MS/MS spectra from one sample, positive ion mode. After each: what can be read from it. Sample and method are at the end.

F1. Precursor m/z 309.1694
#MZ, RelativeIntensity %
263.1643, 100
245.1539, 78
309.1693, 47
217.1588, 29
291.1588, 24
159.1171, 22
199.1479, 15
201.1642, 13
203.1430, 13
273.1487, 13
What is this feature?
Level 3: related to the [M+H]+ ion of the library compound, CC1C(=O)OC2C1CCC1(C)C(=O)C(=O)C(O)C(C)C21, with +C2H4 (+28.0313 Da). 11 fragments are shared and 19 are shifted. So [M+H]+ of C17H24O5. Treat the relationship as a lead only. RT = 454 s.
Annotated peaks: 159.1171 C12H15+ loss of C5H10O5; 199.1479 C15H19+ loss of C2H6O5; 203.1430 C14H19O+ loss of C3H6O4; 217.1588 C15H21O+ loss of C2H4O4; 245.1539 C16H21O2+ loss of CH2O2 + H2O; 263.1643 C16H23O3+ loss of CH2O2; 273.1487 C17H21O3+ loss of 2 H2O; 291.1588 C17H23O4+ loss of H2O; 309.1693 precursor

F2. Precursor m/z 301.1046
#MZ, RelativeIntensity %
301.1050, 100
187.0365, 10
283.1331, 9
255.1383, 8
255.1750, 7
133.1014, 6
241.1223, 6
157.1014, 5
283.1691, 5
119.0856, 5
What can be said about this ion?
Ion formula C15H18NaO5+; adduct and structure open. Another ion of the same compound would help confirm this. (p = 0.92). RT = 461 s.
Annotated peaks: 119.0856 C9H11+ loss of C6H7NaO5; 133.1014 C10H13+ loss of C5H5NaO5; 157.1014 C12H13+ loss of C3H5NaO5; 187.0365 C9H8NaO3+ loss of C6H10O2; 301.1050 precursor

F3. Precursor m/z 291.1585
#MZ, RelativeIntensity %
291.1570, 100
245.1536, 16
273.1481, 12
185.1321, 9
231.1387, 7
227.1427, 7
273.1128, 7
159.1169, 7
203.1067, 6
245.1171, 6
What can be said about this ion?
Not annotated. RT = 468 s

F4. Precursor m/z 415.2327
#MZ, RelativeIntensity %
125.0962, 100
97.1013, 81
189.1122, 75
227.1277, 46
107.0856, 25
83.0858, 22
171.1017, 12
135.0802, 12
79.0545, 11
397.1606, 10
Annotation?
Ion formula C21H35O8+; adduct and structure open. (p = 0.94). RT = 482 s.
Annotated peaks: 79.0545 C6H7+; 83.0858 C6H11+; 97.1013 C7H13+; 107.0856 C8H11+; 125.0962 C8H13O+; 135.0802 C9H11O+; 171.1017 C9H15O3+; 189.1122 C9H17O4+; 227.1277 C12H19O4+ loss of C9H16O4

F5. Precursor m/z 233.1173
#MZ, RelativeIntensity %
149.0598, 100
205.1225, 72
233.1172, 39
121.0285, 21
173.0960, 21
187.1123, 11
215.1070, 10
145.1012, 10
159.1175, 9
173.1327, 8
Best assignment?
Ion formula C14H17O3+; adduct and structure open. (p = 1.00). RT = 484 s.
Annotated peaks: 121.0285 C7H5O2+ loss of C7H12O; 145.1012 C11H13+ loss of C3H4O3; 149.0598 C9H9O2+ loss of C5H8O; 159.1175 C12H15+ loss of C2H2O3; 173.0960 C12H13O+ loss of C2H4O2; 187.1123 C13H15O+ loss of CH2O2; 205.1225 C13H17O2+ loss of CO; 215.1070 C14H15O2+ loss of H2O; 233.1172 precursor

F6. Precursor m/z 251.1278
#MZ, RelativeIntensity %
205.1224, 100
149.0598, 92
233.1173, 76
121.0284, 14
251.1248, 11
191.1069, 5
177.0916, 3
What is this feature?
Level 3: related to the [M+H]+ ion of Terrecyclic Acid, C=C1C(=O)CC2C3CCC(C(=O)O)C12CC3(C)C, with +O -CH2 (+1.9793 Da). (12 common, 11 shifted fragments) Likely C14H18O4, observed as [M+H]+. The link is tentative. RT = 485 s.
Annotated peaks: 149.0598 C9H9O2+ loss of C5H10O2; 177.0916 C11H13O2+ loss of C3H6O2; 191.1069 C12H15O2+ loss of C2H4O2; 205.1224 C13H17O2+ loss of CH2O2; 233.1173 C14H17O3+ loss of H2O

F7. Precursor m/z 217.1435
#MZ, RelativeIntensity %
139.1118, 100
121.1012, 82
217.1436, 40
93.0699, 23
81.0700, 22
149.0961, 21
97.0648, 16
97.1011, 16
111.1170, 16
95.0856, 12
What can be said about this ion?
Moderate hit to 10-Methoxy-10-oxodecanoic acid, COC(=O)CCCCCCCCC(=O)O; C11H20O4 as [M+H]+. The formula is firmer than the structure. RT = 486 s.
Annotated peaks: 81.0700 C6H9+ loss of C5H12O4; 93.0699 C7H9+ loss of C4H12O4; 95.0856 C7H11+ loss of C4H10O4; 97.0648 C6H9O+ loss of C5H12O3; 97.1011 C7H13+ loss of C4H8O4; 111.1170 C8H15+ loss of C3H6O4; 121.1012 C9H13+ loss of C2H8O4; 139.1118 C9H15O+ loss of C2H6O3; 149.0961 C10H13O+ loss of CH8O3; 217.1436 precursor

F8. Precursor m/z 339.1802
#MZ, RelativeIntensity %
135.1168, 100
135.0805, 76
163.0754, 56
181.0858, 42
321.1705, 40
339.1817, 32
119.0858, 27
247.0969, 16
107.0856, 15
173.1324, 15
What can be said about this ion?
C18H27O6+; most likely C18H26O6 as [M+H]+. No structure assigned. (p = 0.84). RT = 492 s.
Annotated peaks: 107.0856 C8H11+; 119.0858 C9H11+; 135.0805 C9H11O+; 135.1168 C10H15+; 163.0754 C10H11O2+ loss of C8H16O4; 173.1324 C13H17+ loss of C5H10O6; 181.0858 C10H13O3+ loss of C8H14O3; 321.1705 C18H25O5+ loss of H2O; 339.1817 precursor

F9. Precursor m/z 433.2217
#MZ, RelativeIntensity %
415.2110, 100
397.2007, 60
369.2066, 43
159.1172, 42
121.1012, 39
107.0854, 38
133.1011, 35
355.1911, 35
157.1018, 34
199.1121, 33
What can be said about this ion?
No confident match or formula. RT = 498 s

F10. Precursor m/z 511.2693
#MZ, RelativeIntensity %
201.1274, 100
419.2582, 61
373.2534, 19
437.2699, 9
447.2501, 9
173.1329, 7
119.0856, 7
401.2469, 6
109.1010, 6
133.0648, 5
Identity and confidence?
Best ion formula, uncertain: C30H39O7+. (p = 0.84). RT = 504 s.
Annotated peaks: 109.1010 C8H13+; 119.0856 C9H11+; 133.0648 C9H9O+; 173.1329 C13H17+; 201.1274 C14H17O+; 373.2534 C27H33O+ loss of C3H6O6; 401.2469 C28H33O2+ loss of C2H6O5; 419.2582 C28H35O3+ loss of C2H4O4; 437.2699 C28H37O4+ loss of C2H2O3

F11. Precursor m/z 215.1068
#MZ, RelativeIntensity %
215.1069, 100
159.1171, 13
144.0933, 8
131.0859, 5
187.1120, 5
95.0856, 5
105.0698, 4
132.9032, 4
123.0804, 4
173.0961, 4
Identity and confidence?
Ion formula C14H15O2+; adduct and structure open. (p = 1.00). RT = 523 s.
Annotated peaks: 95.0856 C7H11+ loss of C7H4O2; 105.0698 C8H9+ loss of C6H6O2; 123.0804 C8H11O+ loss of C6H4O; 131.0859 C10H11+ loss of C4H4O2; 144.0933 C11H12+•; 159.1171 C12H15+ loss of C2O2; 173.0961 C12H13O+ loss of C2H2O; 187.1120 C13H15O+ loss of CO; 215.1069 precursor

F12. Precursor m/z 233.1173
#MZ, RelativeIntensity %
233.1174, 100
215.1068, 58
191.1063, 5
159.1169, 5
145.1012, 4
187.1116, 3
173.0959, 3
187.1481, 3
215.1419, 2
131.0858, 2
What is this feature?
Ion formula C14H17O3+; adduct and structure open. (p = 1.00). RT = 527 s.
Annotated peaks: 145.1012 C11H13+ loss of C3H4O3; 159.1169 C12H15+ loss of C2H2O3; 173.0959 C12H13O+ loss of C2H4O2; 187.1116 C13H15O+ loss of CH2O2; 191.1063 C12H15O2+ loss of C2H2O; 215.1068 C14H15O2+ loss of H2O; 233.1174 precursor

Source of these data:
Source given for the study: environmental samples
MS platform: Q Exactive
Preparation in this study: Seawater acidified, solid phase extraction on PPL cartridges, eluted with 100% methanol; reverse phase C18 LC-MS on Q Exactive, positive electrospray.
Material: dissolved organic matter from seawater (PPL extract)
Extract: solid phase extraction (PPL), methanol
Method: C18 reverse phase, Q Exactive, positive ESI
Setting: oxycline
Title: Lab ETNP 2017 and 2018
